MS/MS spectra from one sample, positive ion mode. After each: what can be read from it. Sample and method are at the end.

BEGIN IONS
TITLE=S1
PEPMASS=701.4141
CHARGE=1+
169.0362 8 C4H9O7+
173.0207 7
182.9951 8
205.0038 7
211.1299 19 C10H20NaO3+
245.0818 9 C14H13O4+
287.1127 9
292.1569 7
315.1098 67 C14H19O8+
316.1060 25
331.1509 10
333.1115 12
343.1823 9
402.1635 7
407.2929 7
409.2917 79
410.2954 26
503.2458 43
555.3472 20 C28H52NaO9+
556.3602 13
659.7634 7
701.4079 100 C34H62NaO13+ (precursor)
END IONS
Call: C34H62NaO13+; most likely C34H62O13 as [M+Na]+. No structure assigned. Class: Fatty Acyls. (p = 0.90). Eluted at 5.4 min.
Ranked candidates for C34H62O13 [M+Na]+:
0.30 CCCCCCCCCC(CC(=O)O)OC(=O)CC(CCCCCCC)OC1OC(C)C(O)C(O)C1OC1OC(C)C(O)C(O)C1O
0.70 other

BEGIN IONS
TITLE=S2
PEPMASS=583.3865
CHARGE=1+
169.0442 6
181.1542 6 C10H22NaO+
187.0556 14
219.1573 6 C11H23O4+
239.1609 52 C12H24NaO3+
240.1615 10
257.1046 6 C12H17O6+
260.1696 6
267.1870 16
270.1751 6
283.2478 6
296.1904 9
311.3087 6
359.2067 8
368.3534 16
385.2160 64 C18H34NaO7+
386.2196 31
388.2625 7
437.3214 54 C24H46NaO5+
438.3198 12
548.4445 6
583.3831 100 C30H56NaO9+ (precursor)
END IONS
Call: C30H56NaO9+; most likely C30H56O9 as [M+Na]+. No structure assigned. (p = 0.92). Eluted at 6.3 min.
Ranked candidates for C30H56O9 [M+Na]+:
0.50 CCCCCCCCCC(CC(=O)O)OC(=O)CC(CCCCCCCCC)OC1OC(C)C(O)C(O)C1O
0.50 other

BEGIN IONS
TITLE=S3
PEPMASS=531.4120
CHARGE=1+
71.0124 11 C3H3O2+
73.0299 10 C3H5O2+
77.0097 7
85.1008 7 C6H13+
105.0020 100 C3H5O2S+
105.9861 9
113.1383 6
123.0127 13 C3H7O3S+
145.0659 9 C10H9O+
157.0655 7 C11H9O+
169.1935 7 C12H25+
175.0807 7 C8H15O2S+
177.0174 8
178.0280 6
184.8361 9
187.0612 6 C8H11O5+
239.1452 7
255.1815 9
273.1848 6 C18H25O2+
276.1696 6
345.2159 16
529.4040 7
END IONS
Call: C30H59O5S+; most likely C30H58O5S as [M+H]+. No structure assigned. Class: Carboxylic acids and derivatives. (p = 0.92). Eluted at 7.7 min.
Ranked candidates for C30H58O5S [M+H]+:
0.30 Didodecyl 3,3'-sulphinylbispropionate, CCCCCCCCCCCCOC(=O)CC[S+]([O-])CCC(=O)OCCCCCCCCCCCC
0.04 CCCCCCCCCCCCOC(=O)CCSCCC(=O)OCCCCCCC(O)CCCCC
0.03 CCCCCCCCCCCCOC(=O)CCSCC(O)C(=O)OCCCCCCCCCCCC
0.03 CCCCCCCCCCCCOC(=O)CCSCCC(=O)OCCCCCCCCCCCCO (in silico)
0.60 other

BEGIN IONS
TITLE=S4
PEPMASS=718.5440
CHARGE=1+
109.1005 10 C8H13+
123.1188 10
135.1167 5 C10H15+
165.1636 6 C12H21+
189.0630 5
239.2375 10 C16H31O+
247.2564 6
257.2479 5 C16H33O2+
265.2632 6
282.2695 11
283.2696 11
313.2758 15 C19H37O3+
314.2739 6
446.5425 8
489.2882 6
525.1863 7
575.4954 13
576.5074 10 C33H71NO4P+
577.5181 100 C37H69O4+
578.5215 17
579.5160 6 C33H72O5P+
637.4751 9 C34H70O8P+ loss of C5H7N
END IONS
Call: Ion formula C39H77NO8P+; adduct and structure open. (p = 0.95). Eluted at 8.7 min.

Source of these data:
Organism or sample type: Pseudomonas aeruginosa
Acquired on: microTOF LC
Sample: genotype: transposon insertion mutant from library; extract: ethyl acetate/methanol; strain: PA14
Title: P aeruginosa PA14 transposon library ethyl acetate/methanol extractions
Keywords: proteomics
Accession: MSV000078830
